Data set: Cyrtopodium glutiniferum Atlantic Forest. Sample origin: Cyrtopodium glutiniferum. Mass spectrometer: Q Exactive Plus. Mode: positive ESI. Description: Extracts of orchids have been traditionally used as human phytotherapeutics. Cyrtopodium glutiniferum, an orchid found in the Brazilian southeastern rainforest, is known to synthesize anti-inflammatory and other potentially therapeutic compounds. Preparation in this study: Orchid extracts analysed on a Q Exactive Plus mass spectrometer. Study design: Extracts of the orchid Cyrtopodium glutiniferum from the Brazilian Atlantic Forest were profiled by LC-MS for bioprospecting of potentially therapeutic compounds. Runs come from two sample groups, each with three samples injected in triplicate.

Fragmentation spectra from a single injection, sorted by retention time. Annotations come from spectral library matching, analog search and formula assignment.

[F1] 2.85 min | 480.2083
69.034,10 [C4H5O+]
70.066,24
72.082,7
84.045,6
84.082,34
85.029,75 [C4H5O2+]
86.097,39
97.029,11 [C5H5O2+]
120.081,51
121.065,25 [C8H9O+]
123.045,100 [C7H7O2+]
127.039,12 [C6H7O3+]
129.103,18
130.087,7
143.118,11
145.050,28 [C6H9O4+]
147.113,7
164.107,7 [C10H14NO+]
187.075,10
189.124,25
205.086,19 [C12H13O3+]
263.176,6
283.081,10
301.130,18 [C14H21O7+ loss of C6H13NO5]
307.174,8
317.114,10
396.215,8
436.151,8
Assignment: Composition C20H34NO12+; not identified further.

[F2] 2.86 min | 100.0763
55.019,3 [C3H3O+ loss of C2H7N]
55.055,19 [C4H7+ loss of CH3NO]
56.050,6 [C3H6N+ loss of C2H4O]
57.034,2 [C3H5O+ loss of C2H5N]
58.066,2 [C3H8N+ loss of C2H2O]
59.050,14 [C3H7O+ loss of C2H3N]
71.050,2
72.045,15 [C3H6NO+ loss of C2H4]
72.082,2
73.029,3
73.065,4 [C4H9O+ loss of HCN]
82.029,2
82.066,9 [C5H8N+ loss of H2O]
83.050,49 [C5H7O+ loss of NH3]
83.086,7
84.053,3
100.076,100 [C5H10NO+ precursor]
Assignment: Composition C5H10NO+; not identified further.

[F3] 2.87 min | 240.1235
86.061,3
87.045,10 [C4H7O2+ loss of C8H11NO2]
104.071,26 [C4H10NO2+ loss of C8H8O2]
137.060,100 [C8H9O2+ loss of C4H9NO2]
138.064,11
Assignment: Composition C12H18NO4+; not identified further.

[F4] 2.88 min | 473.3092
70.066,5 [C4H8N+]
72.082,32 [C4H10N+]
84.045,4 [C4H6NO+]
84.082,59 [C5H10N+]
85.029,5 [C4H5O2+]
86.097,11 [C5H12N+]
101.108,4
129.103,100 [C6H13N2O+]
130.106,6
143.118,12 [C7H15N2O+]
154.087,3
171.114,3
183.150,4
228.172,3
244.094,6 [C9H14N3O5+]
262.104,7 [C9H16N3O6+]
299.208,5
303.204,8 [C13H27N4O4+ loss of C8H14N2O2]
398.277,10 [C19H36N5O4+ loss of C2H5NO2]
399.279,3
473.310,52 [C21H41N6O6+ precursor]
Assignment: Likely formula C21H40N6O6 ([M+H]+, ion C21H41N6O6+). Likely class: Polypeptides.

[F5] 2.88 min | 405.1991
56.050,6 [C3H6N+]
70.066,6 [C4H8N+]
72.081,3
73.077,6 [C3H9N2+]
86.097,4
100.076,100 [C5H10NO+]
101.080,5
116.071,23 [C5H10NO2+]
117.103,26 [C5H13N2O+]
133.098,14 [C5H13N2O2+]
168.066,21 [C8H10NO3+]
177.066,5 [C9H9N2O2+]
178.050,12 [C9H8NO3+]
183.077,4
193.061,16 [C9H9N2O3+]
195.077,6 [C9H11N2O3+]
201.087,8 [C8H13N2O4+]
211.072,6 [C9H11N2O4+ loss of C7H18N2O4]
227.103,12 [C10H15N2O4+ loss of C6H14N2O4]
237.088,8
243.098,3
327.168,8 [C14H23N4O5+ loss of C2H6O3]
345.178,11 [C14H25N4O6+ loss of C2H4O2]
359.194,9 [C15H27N4O6+ loss of CH2O2]
387.189,66 [C16H27N4O7+ loss of H2O]
388.194,14
405.194,22
Assignment: Likely formula C16H28N4O8 ([M+H]+, ion C16H29N4O8+).
Ranked candidates for C16H28N4O8 [M+H]+: CC(=O)NCCCNC(=O)CC(O)(CC(=O)NCCCN(O)C(C)=O)C(=O)O, p=0.52; none of these, p=0.48

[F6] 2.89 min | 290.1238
69.034,14 [C4H5O+]
70.066,27 [C4H8N+]
72.082,11 [C4H10N+]
84.045,11 [C4H6NO+]
84.082,65 [C5H10N+]
85.029,25 [C4H5O2+]
86.097,49 [C5H12N+]
88.040,15 [C3H6NO2+]
93.071,11 [C7H9+ loss of C5H11NO7]
97.029,11 [C5H5O2+ loss of C7H15NO5]
99.045,10 [C5H7O2+ loss of C7H13NO5]
101.060,13 [C5H9O2+ loss of C7H11NO5]
107.050,72 [C7H7O+ loss of C5H13NO6]
109.029,13 [C6H5O2+ loss of C6H15NO5]
121.065,77 [C8H9O+ loss of C4H11NO6]
124.076,10 [C7H10NO+ loss of C5H10O6]
127.040,12 [C6H7O3+ loss of C6H13NO4]
128.071,42 [C6H10NO2+ loss of C6H10O5]
137.060,33 [C8H9O2+ loss of C4H11NO5]
143.118,14
182.082,41 [C9H12NO3+ loss of C3H8O4]
184.098,15 [C9H14NO3+ loss of C3H6O4]
200.092,14 [C9H14NO4+ loss of C3H6O3]
244.154,23
254.103,100 [C12H16NO5+ loss of 2 H2O]
272.113,49
272.150,29
290.125,41 [C12H20NO7+ precursor]
Assignment: Composition C12H20NO7+; not identified further.

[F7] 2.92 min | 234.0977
55.055,3
71.014,11 [C3H3O2+ loss of C6H13NO4]
72.082,100 [C4H10N+ loss of C5H6O6]
73.085,7
88.040,4 [C3H6NO2+ loss of C6H10O4]
89.024,13 [C3H5O3+ loss of C6H11NO3]
116.035,5 [C4H6NO3+ loss of C5H10O3]
118.087,11 [C5H12NO2+ loss of C4H4O4]
142.087,16 [C7H12NO2+ loss of C2H4O4]
188.092,52 [C8H14NO4+ loss of CH2O2]
189.098,6
217.098,7
Assignment: Likely formula C9H15NO6 ([M+H]+, ion C9H16NO6+). Likely class: Carboxylic acids and derivatives.
Ranked candidates for C9H15NO6 [M+H]+: CC(C)C(NC(=O)CC(O)C(=O)O)C(=O)O, p=0.45; CC(C)C(NC(=O)C(O)CC(=O)O)C(=O)O, p=0.26; none of these, p=0.29

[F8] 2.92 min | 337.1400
107.049,2
213.103,6 [C13H13N2O+ loss of C3H8O5]
214.110,3
227.119,5 [C14H15N2O+ loss of C2H6O5]
231.114,2
242.105,15 [C14H14N2O2+•]
243.109,2
255.114,5 [C15H15N2O2+ loss of CH6O4]
259.109,4 [C14H15N2O3+ loss of C2H6O3]
260.116,14 [C14H16N2O3+•]
261.120,3
273.124,4 [C15H17N2O3+ loss of CH2O2 + H2O]
301.119,26 [C16H17N2O4+ loss of 2 H2O]
302.123,6
319.130,63 [C16H19N2O5+ loss of H2O]
320.133,14
337.140,100 [C16H21N2O6+ precursor]
Assignment: Likely formula C16H20N2O6 ([M+H]+, ion C16H21N2O6+).

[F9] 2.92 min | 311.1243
70.066,8 [C4H8N+]
72.082,4
84.045,15 [C4H6NO+]
84.081,4 [C5H10N+]
86.024,13 [C3H4NO2+]
87.056,7 [C3H7N2O+]
97.029,4
99.056,8 [C4H7N2O+]
100.040,14 [C4H6NO2+]
107.050,17 [C7H7O+]
117.067,11 [C4H9N2O2+ loss of C10H10O4]
120.081,5 [C8H10N+ loss of C6H9NO6]
128.035,17 [C5H6NO3+ loss of C9H13NO3]
132.082,8 [C9H10N+ loss of C5H9NO6]
137.060,17 [C8H9O2+ loss of C6H10N2O4]
145.061,100 [C5H9N2O3+ loss of C9H10O3]
146.065,6
158.081,6 [C7H12NO3+ loss of C7H7NO3]
265.127,4
266.103,6
293.120,7
294.098,7
294.132,4
311.127,34 [C14H19N2O6+ precursor]
Assignment: Likely formula C14H18N2O6 ([M+H]+, ion C14H19N2O6+). Likely class: Carboxylic acids and derivatives.

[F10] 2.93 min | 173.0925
67.055,23 [C5H7+ loss of C2H6N2O3]
70.066,42 [C4H8N+ loss of C3H5NO3]
81.034,29 [C5H5O+ loss of C2H8N2O2]
82.066,27 [C5H8N+ loss of C2H5NO3]
84.045,24 [C4H6NO+ loss of C3H7NO2]
84.082,45 [C5H10N+ loss of C2H3NO3]
85.029,28 [C4H5O2+ loss of C3H8N2O]
85.066,23 [C5H9O+ loss of C2H4N2O2]
86.061,31 [C4H8NO+ loss of C3H5NO2]
86.097,50 [C5H12N+ loss of C2HNO3]
87.045,40 [C4H7O2+ loss of C3H6N2O]
100.076,40 [C5H10NO+ loss of C2H3NO2]
110.061,45 [C6H8NO+ loss of CH5NO2]
113.024,100 [C5H5O3+ loss of C2H8N2]
114.055,51 [C5H8NO2+ loss of C2H5NO]
114.092,65 [C6H12NO+ loss of CHNO2]
115.076,25 [C6H11O2+ loss of CH2N2O]
116.071,47 [C5H10NO2+ loss of C2H3NO]
127.087,53 [C6H11N2O+ loss of CH2O2]
128.071,70 [C6H10NO2+ loss of CH3NO]
128.108,49
131.119,29
132.102,63
139.076,23
145.134,24
146.081,28 [C6H12NO3+ loss of HCN]
156.103,55
173.092,41 [C7H13N2O3+ precursor]
Assignment: Likely formula C7H12N2O3 ([M+H]+, ion C7H13N2O3+).

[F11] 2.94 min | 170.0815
55.055,5 [C4H7+ loss of C4H5NO3]
67.055,9 [C5H7+ loss of C3H5NO3]
69.034,5 [C4H5O+ loss of C4H7NO2]
72.045,26 [C3H6NO+ loss of C5H6O2]
79.055,5 [C6H7+ loss of C2H5NO3]
81.071,6 [C6H9+ loss of C2H3NO3]
83.050,6 [C5H7O+ loss of C3H5NO2]
83.086,8 [C6H11+ loss of C2HNO3]
89.072,32
96.045,3
96.081,12 [C6H10N+ loss of C2H2O3]
107.086,3
109.102,6
110.061,3 [C6H8NO+ loss of C2H4O2]
111.045,26 [C6H7O2+ loss of C2H5NO]
111.081,6
124.076,100 [C7H10NO+ loss of CH2O2]
125.061,4 [C7H9O2+ loss of CH3NO]
125.080,11
128.071,5 [C6H10NO2+ loss of C2H2O]
139.039,38 [C7H7O3+ loss of CH5N]
152.071,40 [C8H10NO2+ loss of H2O]
153.075,4
153.091,11
154.087,4
170.082,13 [C8H12NO3+ precursor]
Assignment: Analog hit: Penicillic acid | C=C(C)C(=O)C(=CC(=O)O)OC | [M+H]+ | delta -0.9840 | +HN -O. (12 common, 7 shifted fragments) That gives C8H11NO3 ([M+H]+). The scaffold is a hypothesis.

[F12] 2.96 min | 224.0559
58.066,11
79.055,19 [C6H7+ loss of C4H3NO5]
80.050,20 [C5H6N+ loss of C5H4O5]
81.034,13 [C5H5O+ loss of C5H5NO4]
90.056,9
91.055,16 [C7H7+ loss of C3H3NO5]
93.071,54 [C7H9+ loss of C3HNO5]
95.050,18 [C6H7O+ loss of C4H3NO4]
107.050,12 [C7H7O+ loss of C3H3NO4]
108.045,100 [C6H6NO+ loss of C4H4O4]
109.048,9
111.045,9 [C6H7O2+ loss of C4H3NO3]
119.050,12 [C8H7O+ loss of C2H3NO4]
121.065,31 [C8H9O+ loss of C2HNO4]
136.076,43 [C8H10NO+ loss of C2O4]
160.039,9 [C9H6NO2+ loss of CH2O2 + H2O]
160.076,35
164.071,10
165.055,46 [C9H9O3+ loss of CHNO2]
165.091,10
178.050,26 [C9H8NO3+ loss of CH2O2]
178.084,15
178.098,10
180.066,11 [C9H10NO3+ loss of CO2]
206.046,18 [C10H8NO4+ loss of H2O]
206.080,25
206.102,9
207.115,32
Assignment: Likely formula C10H9NO5 ([M+H]+, ion C10H10NO5+).

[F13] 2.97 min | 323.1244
70.066,8 [C4H8N+]
83.050,36 [C5H7O+]
94.042,18 [C6H6O+•]
95.050,77 [C6H7O+]
107.050,14 [C7H7O+]
108.045,7 [C6H6NO+]
110.061,11 [C6H8NO+]
111.045,100 [C6H7O2+]
112.048,9
127.075,6 [C7H11O2+ loss of C8H8N2O4]
130.050,7 [C5H8NO3+ loss of C10H11NO3]
136.040,6 [C7H6NO2+ loss of C8H13NO4]
172.076,7 [C11H10NO+ loss of C4H9NO5]
178.050,8 [C9H8NO3+ loss of C6H11NO3]
202.087,10 [C12H12NO2+ loss of C3H7NO4]
217.097,10
228.067,7 [C13H10NO3+ loss of C2H9NO3]
232.097,7 [C13H14NO3+ loss of C2H5NO3]
246.076,7
262.108,7
263.103,42
264.106,6
270.077,18 [C15H12NO4+ loss of 2 H2O + NH3]
276.087,13 [C14H14NO5+ loss of CH5NO]
287.101,6
288.087,23
306.099,17 [C15H16NO6+ loss of NH3]
323.126,25 [C15H19N2O6+ precursor]
Assignment: Composition C15H19N2O6+; not identified further.

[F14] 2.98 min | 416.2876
69.071,3 [C5H9+]
70.066,20 [C4H8N+]
72.082,49 [C4H10N+]
75.056,2
84.045,6 [C4H6NO+]
84.082,33 [C5H10N+]
86.097,72 [C5H12N+]
129.067,2
129.103,42 [C6H13N2O+]
130.087,27 [C6H12NO2+]
143.118,26 [C7H15N2O+]
147.113,32 [C6H15N2O2+]
154.087,4 [C8H12NO2+]
157.098,2
171.114,11 [C8H15N2O2+]
185.166,3 [C10H21N2O+]
187.072,3 [C7H11N2O4+]
205.083,2
217.119,4 [C9H17N2O4+ loss of C10H21N3O]
246.182,6 [C11H24N3O3+ loss of C8H14N2O2]
304.162,4
399.183,3
416.289,100 [C19H38N5O5+ precursor]
Assignment: Likely formula C19H37N5O5 ([M+H]+, ion C19H38N5O5+). Likely class: Polypeptides.

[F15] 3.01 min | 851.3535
82.066,9 [C5H8N+]
84.045,16 [C4H6NO+]
96.045,8 [C5H6NO+]
98.061,6 [C5H8NO+]
116.071,10 [C5H10NO2+]
126.056,29 [C6H8NO2+]
128.071,88 [C6H10NO2+]
129.075,5
138.055,100 [C7H8NO2+]
139.059,8
144.066,24 [C6H10NO3+]
168.066,26 [C8H10NO3+]
173.093,26 [C7H13N2O3+]
174.077,7
186.077,19 [C8H12NO4+]
191.103,64 [C7H15N2O4+]
192.107,5
193.098,7 [C10H13N2O2+]
204.087,6 [C8H14NO5+]
211.108,5
257.114,13 [C11H17N2O5+]
301.140,13
302.137,7 [C12H20N3O6+]
320.146,22 [C12H22N3O7+]
463.204,9
648.274,44
649.278,9
851.354,90 [C34H55N6O19+ precursor]
Assignment: Likely formula C34H54N6O19 ([M+H]+, ion C34H55N6O19+).
Ranked candidates for C34H54N6O19 [M+H]+: (NAG)(anNAM)-Aem, CC(=O)NC1C(OC2C3COC(O3)C(NC(C)=O)C2OC(C)C(=O)NC(C)C(=O)NC(CCC(=O)NC(CCCC(N)C(=O)O)C(=O)O)C(=O)O)OC(CO)C(O)C1O, p=0.06; CC(=O)NC1C(OC2C3COC(O3)C(NC(C)=O)C2OC(C)C(=O)NC(C)C(=O)NC(CCC(=O)O)C(=O)NC(CCCC(N)C(=O)O)C(=O)O)OC(CO)C(O)C1O, p=0.05; none of these, p=0.89

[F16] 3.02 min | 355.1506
56.050,5 [C3H6N+]
70.066,9 [C4H8N+]
74.061,14 [C3H8NO+]
84.045,39 [C4H6NO+]
97.029,5 [C5H5O2+]
102.056,23 [C4H8NO2+]
107.050,100 [C7H7O+]
108.053,7
120.066,66 [C4H10NO3+]
127.039,6 [C6H7O3+]
128.071,5 [C6H10NO2+]
130.051,13 [C5H8NO3+]
140.071,8 [C7H10NO2+]
185.093,7 [C8H13N2O3+ loss of C8H10O4]
192.103,5 [C11H14NO2+ loss of C5H9NO5]
213.087,16 [C9H13N2O4+ loss of C7H10O3]
231.098,81 [C9H15N2O5+ loss of C7H8O2]
232.101,8
249.109,36 [C9H17N2O6+ loss of C7H6O]
337.141,6 [C16H21N2O6+ loss of H2O]
355.153,40 [C16H23N2O7+ precursor]
Assignment: Likely formula C16H22N2O7 ([M+H]+, ion C16H23N2O7+).

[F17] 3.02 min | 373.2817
70.066,11 [C4H8N+]
84.082,31 [C5H10N+]
86.097,100 [C5H12N+]
87.100,5
107.050,14
110.072,4 [C5H8N3+]
129.103,18 [C6H13N2O+]
130.087,26 [C6H12NO2+]
137.060,4
147.113,35 [C6H15N2O2+]
199.181,13 [C11H23N2O+ loss of C7H14N2O3]
260.198,8 [C12H26N3O3+ loss of C6H11NO]
373.282,68 [C18H37N4O4+ precursor]
Assignment: Putatively isoleucylisoleucyllysine (C18H36N4O4, [M+H]+): O=C(NC(CCCCN)C(=O)O)C(NC(=O)C(N)C(C)CC)C(C)CC No standard was run, so an isomer is possible.

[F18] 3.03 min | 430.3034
70.066,26 [C4H8N+]
72.082,49 [C4H10N+]
84.045,3 [C4H6NO+]
84.081,29 [C5H10N+]
85.029,9 [C4H5O2+]
85.085,2
86.097,56 [C5H12N+]
89.061,3
107.050,20 [C7H7O+]
110.072,3 [C5H8N3+]
115.087,2 [C5H11N2O+]
129.103,26 [C6H13N2O+]
130.087,25 [C6H12NO2+]
137.060,2 [C8H9O2+]
143.118,30 [C7H15N2O+]
145.049,3
147.113,29 [C6H15N2O2+]
154.087,4 [C8H12NO2+]
171.114,14 [C8H15N2O2+]
185.129,4 [C9H17N2O2+]
233.102,4
242.113,2
245.113,2
245.940,2
260.197,13
288.107,3
306.119,3
430.306,100 [C20H40N5O5+ precursor]
Assignment: Likely formula C20H39N5O5 ([M+H]+, ion C20H40N5O5+).

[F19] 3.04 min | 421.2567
60.057,12
70.066,24 [C4H8N+]
72.082,41 [C4H10N+]
84.045,7 [C4H6NO+]
84.081,4 [C5H10N+]
86.097,6 [C5H12N+]
97.029,8 [C5H5O2+]
112.087,5 [C5H10N3+]
115.087,6 [C5H11N2O+]
116.071,13 [C5H10NO2+]
120.081,69 [C8H10N+]
121.085,4
129.103,5 [C6H13N2O+]
130.050,4 [C5H8NO3+]
130.098,3 [C5H12N3O+]
133.097,3 [C5H13N2O2+]
147.077,5 [C5H11N2O3+]
158.093,13 [C6H12N3O2+]
162.055,3 [C9H8NO2+]
175.119,39 [C6H15N4O2+]
190.098,11 [C10H12N3O+]
219.150,9 [C13H19N2O+]
243.134,4 [C11H19N2O4+ loss of C9H14N4]
305.162,5 [C15H21N4O3+ loss of C5H12N2O]
338.171,4
386.194,5
404.197,5
421.257,100 [C20H33N6O4+ precursor]
Assignment: Likely formula C20H32N6O4 ([M+H]+, ion C20H33N6O4+). Likely class: Polypeptides.
Ranked candidates for C20H32N6O4 [M+H]+: Val-Phe-Arg, CC(C)C(N)C(=O)NC(Cc1ccccc1)C(=O)NC(CCCN=C(N)N)C(=O)O, p=0.43; phenylalanylvalylarginine, CC(C)C(NC(=O)C(N)Cc1ccccc1)C(=O)NC(CCCN=C(N)N)C(=O)O, p=0.03; none of these, p=0.54

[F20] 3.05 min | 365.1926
69.034,10 [C4H5O+]
70.066,68 [C4H8N+]
84.082,34 [C5H10N+]
85.029,10 [C4H5O2+]
86.097,18 [C5H12N+]
107.050,19 [C7H7O+]
110.072,51
122.061,50 [C7H8NO+]
126.055,12 [C6H8NO2+]
129.103,12 [C6H13N2O+]
132.102,16 [C6H14NO2+]
136.076,13 [C8H10NO+]
152.071,13 [C8H10NO2+]
154.086,16 [C8H12NO2+]
170.082,17 [C8H12NO3+ loss of C7H17NO5]
188.092,20 [C8H14NO4+ loss of C7H15NO4]
203.103,17 [C8H15N2O4+ loss of C7H14O4]
203.140,18 [C9H19N2O3+ loss of C6H10O5]
229.155,15 [C11H21N2O3+ loss of C4H8O5]
235.119,12 [C10H19O6+ loss of C5H10N2O2]
235.144,21 [C13H19N2O2+ loss of C2H10O6]
259.093,11
281.150,100 [C14H21N2O4+ loss of CH8O4]
282.153,23
311.160,14
329.172,54 [C15H25N2O6+ loss of 2 H2O]
347.182,29 [C15H27N2O7+ loss of H2O]
348.208,11
Assignment: Tentative composition C15H29N2O8+.

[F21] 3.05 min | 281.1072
81.046,10 [C4H5N2+]
122.072,27 [C6H8N3+ loss of C6H9NO2S]
123.080,100 [C6H9N3+•]
124.083,7
165.078,7 [C7H9N4O+ loss of C5H8OS]
281.108,89 [C12H17N4O2S+ precursor]
Assignment: Likely formula C12H16N4O2S ([M+H]+, ion C12H17N4O2S+).
Ranked candidates for C12H16N4O2S [M+H]+: Cc1ncc(Cn2c(C)c(CCO)sc2=O)c(N)n1, p=0.62; none of these, p=0.38

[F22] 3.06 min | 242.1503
83.061,100 [C4H7N2+ loss of C7H13NO3]
84.045,58 [C4H6NO+ loss of C7H14N2O2]
86.097,70 [C5H12N+ loss of C6H8N2O3]
125.072,3
129.066,5 [C5H9N2O2+ loss of C6H11NO]
132.102,38 [C6H14NO2+ loss of C5H6N2O]
196.145,14 [C10H18N3O+ loss of CH2O2]
197.093,3
197.129,34 [C10H17N2O2+ loss of CH3NO]
224.093,3
242.151,56 [C11H20N3O3+ precursor]
Assignment: Composition C11H20N3O3+; not identified further. Likely class: Carboxylic acids and derivatives.
Ranked candidates: Gln-Leu, CC(C)CC(NC(=O)C(N)CCC(N)=O)C(=O)O as [M+H-H2O]+, p=0.08; CC(C)CC1NC(=O)C(CCC(N)=O)NC1=O as [M+H]+, p=0.06; Gln-Ile, CCC(C)C(NC(=O)C(N)CCC(N)=O)C(=O)O as [M+H-H2O]+, p=0.03; none of these, p=0.83
